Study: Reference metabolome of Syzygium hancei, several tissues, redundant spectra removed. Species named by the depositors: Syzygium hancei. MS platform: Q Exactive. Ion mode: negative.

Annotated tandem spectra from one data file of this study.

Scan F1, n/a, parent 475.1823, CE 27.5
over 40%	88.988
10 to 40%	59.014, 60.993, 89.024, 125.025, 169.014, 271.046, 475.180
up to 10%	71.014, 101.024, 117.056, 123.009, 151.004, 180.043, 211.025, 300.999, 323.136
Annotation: Formula only (level 4): ion C21H31O12-; adduct uncertain.
Peak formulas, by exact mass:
  59.014 C2H3O2-
  60.993 CHO3-
  71.014 C3H3O2-
  88.988 C2HO4-
  89.024 C3H5O3-
  101.024 C4H5O3-
  117.056 C5H9O3-
  125.025 C6H5O3-
  169.014 C7H5O5-
  211.025 C9H7O6-
  271.046 C11H11O8-
  323.136 C13H23O9-
  475.180 precursor

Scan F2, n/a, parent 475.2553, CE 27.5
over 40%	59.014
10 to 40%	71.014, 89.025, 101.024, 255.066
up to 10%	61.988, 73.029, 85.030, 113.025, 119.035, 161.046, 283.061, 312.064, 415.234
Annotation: The ion is C23H39O10-.
Peak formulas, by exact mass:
  59.014 C2H3O2-
  71.014 C3H3O2-
  73.029 C3H5O2-
  85.030 C4H5O2-
  89.025 C3H5O3-
  101.024 C4H5O3-
  113.025 C5H5O3-
  119.035 C4H7O4-
  161.046 C6H9O5-
  255.066 C15H11O4-
  415.234 C21H35O8-

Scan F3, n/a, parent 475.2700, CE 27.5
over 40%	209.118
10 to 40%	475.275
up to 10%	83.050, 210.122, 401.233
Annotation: Likely formula C27H40O7 ([M-H]-, ion C27H39O7-).
Peak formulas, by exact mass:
  83.050 C5H7O-
  209.118 C12H17O3-
  401.233 C24H33O5-
  475.275 precursor

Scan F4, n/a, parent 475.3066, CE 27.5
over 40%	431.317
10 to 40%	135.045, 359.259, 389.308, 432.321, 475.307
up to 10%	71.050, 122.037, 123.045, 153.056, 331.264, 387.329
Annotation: Likely formula C28H44O6 ([M-H]-, ion C28H43O6-).
Peak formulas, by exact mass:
  71.050 C4H7O-
  123.045 C7H7O2-
  135.045 C8H7O2-
  153.056 C8H9O3-
  331.264 C22H35O2-
  359.259 C23H35O3-
  389.308 C25H41O3-
  431.317 C27H43O4-
  475.307 precursor

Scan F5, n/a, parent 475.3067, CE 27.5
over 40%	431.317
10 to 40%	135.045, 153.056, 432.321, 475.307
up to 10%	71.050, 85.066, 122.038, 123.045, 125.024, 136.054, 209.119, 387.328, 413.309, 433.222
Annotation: Likely formula C28H44O6 ([M-H]-, ion C28H43O6-).
Peak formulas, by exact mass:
  71.050 C4H7O-
  85.066 C5H9O-
  123.045 C7H7O2-
  125.024 C6H5O3-
  135.045 C8H7O2-
  153.056 C8H9O3-
  209.119 C12H17O3-
  387.328 C26H43O2-
  431.317 C27H43O4-
  475.307 precursor

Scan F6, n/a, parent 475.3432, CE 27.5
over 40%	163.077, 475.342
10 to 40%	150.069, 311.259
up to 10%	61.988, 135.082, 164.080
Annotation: Likely formula C29H48O5 ([M-H]-, ion C29H47O5-). Likely class: Prenol lipids.
Peak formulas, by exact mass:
  135.082 C9H11O-
  150.069 C9H10O2-•
  163.077 C10H11O2-
  311.259 C19H35O3-
  475.342 precursor
Ranked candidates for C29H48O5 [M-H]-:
  CC1=C(C)C(=O)C(CCC(C)(O)CCCC(C)CCCC(C)CCCC(C)C(=O)O)=C(C)C1=O: 0.17
  Cc1c(C)c2c(c(C)c1O)CCC(C)(CCCC(C)CCCC(C)(O)CCCC(C)C(=O)O)O2 (in silico): 0.09
  not listed: 0.74

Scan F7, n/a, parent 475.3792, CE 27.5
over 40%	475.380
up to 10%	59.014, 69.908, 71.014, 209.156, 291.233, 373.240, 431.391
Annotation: Likely formula C30H52O4 ([M-H]-, ion C30H51O4-).
Peak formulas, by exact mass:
  59.014 C2H3O2-
  71.014 C3H3O2-
  291.233 C19H31O2-
  431.391 C29H51O2-
  475.380 precursor
Ranked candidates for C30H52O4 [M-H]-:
  CC(C)CCCC(C)C1CCC2(C)C3CCC(C(C)(C)C(=O)O)C(C)(CC(=O)O)C3CCC12C: 0.12
  not listed: 0.88

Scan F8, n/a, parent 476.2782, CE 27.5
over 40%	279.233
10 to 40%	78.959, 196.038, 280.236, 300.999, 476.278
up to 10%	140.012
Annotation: Fragments are those of a lysophosphatidylethanolamine. Mass fits LPE 18:2, C23H44NO7P, as [M-H]-.
Peak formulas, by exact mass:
  78.959 O3P-
  140.012 C2H7NO4P-
  196.038 C5H11NO5P-
  279.233 C18H31O2-
  476.278 precursor

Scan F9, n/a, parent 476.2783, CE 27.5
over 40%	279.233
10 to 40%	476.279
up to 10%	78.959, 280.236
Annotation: [M-H]- of LPE 18:2, C23H44NO7P (rule-based lipid annotation).
Peak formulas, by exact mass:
  78.959 O3P-
  279.233 C18H31O2-
  476.279 precursor

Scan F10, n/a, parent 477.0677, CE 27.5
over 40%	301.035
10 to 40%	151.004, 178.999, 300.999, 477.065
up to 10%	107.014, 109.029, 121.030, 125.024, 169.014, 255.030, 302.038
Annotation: Putatively Quercetin-3-O-glucuronide (C21H18O13, [M-H]-): C1(O)C(O)C(Oc2c(-c3ccc(O)c(O)c3)oc3cc(O)cc(O)c3c2=O)OC(C(=O)O)C1O A positional isomer or stereoisomer could give the same spectrum. Class: Phenylpropanoids and polyketides > Flavonoids.
Peak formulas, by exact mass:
  109.029 C6H5O2-
  121.030 C7H5O2-
  169.014 C7H5O5-
  301.035 C15H9O7-
  477.065 precursor

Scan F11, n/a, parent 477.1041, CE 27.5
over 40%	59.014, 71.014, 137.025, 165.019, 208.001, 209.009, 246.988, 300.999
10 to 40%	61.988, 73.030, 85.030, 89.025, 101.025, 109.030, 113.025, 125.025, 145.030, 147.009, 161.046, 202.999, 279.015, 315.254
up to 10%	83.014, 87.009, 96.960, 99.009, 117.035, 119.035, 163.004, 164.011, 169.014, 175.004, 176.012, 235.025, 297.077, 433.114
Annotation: Ion formula probably C22H21O12-.
Peak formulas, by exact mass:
  59.014 C2H3O2-
  71.014 C3H3O2-
  73.030 C3H5O2-
  83.014 C4H3O2-
  85.030 C4H5O2-
  87.009 C3H3O3-
  89.025 C3H5O3-
  99.009 C4H3O3-
  101.025 C4H5O3-
  109.030 C6H5O2-
  113.025 C5H5O3-
  117.035 C8H5O-
  119.035 C4H7O4-
  125.025 C6H5O3-
  137.025 C7H5O3-
  145.030 C9H5O2-
  161.046 C6H9O5-
  165.019 C8H5O4-
  169.014 C7H5O5-
  209.009 C9H5O6-
  235.025 C11H7O6-
  279.015 C12H7O8-
  297.077 C17H13O5-
  433.114 C21H21O10-

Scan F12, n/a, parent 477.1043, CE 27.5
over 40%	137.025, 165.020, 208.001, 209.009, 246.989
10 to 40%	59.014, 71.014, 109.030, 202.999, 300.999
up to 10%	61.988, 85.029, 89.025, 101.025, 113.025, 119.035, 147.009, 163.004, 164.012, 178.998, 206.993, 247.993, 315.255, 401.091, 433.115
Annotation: Likely formula C22H22O12 ([M-H]-, ion C22H21O12-).
Peak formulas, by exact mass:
  59.014 C2H3O2-
  71.014 C3H3O2-
  85.029 C4H5O2-
  89.025 C3H5O3-
  101.025 C4H5O3-
  109.030 C6H5O2-
  113.025 C5H5O3-
  119.035 C4H7O4-
  137.025 C7H5O3-
  165.020 C8H5O4-
  209.009 C9H5O6-
  433.115 C21H21O10-
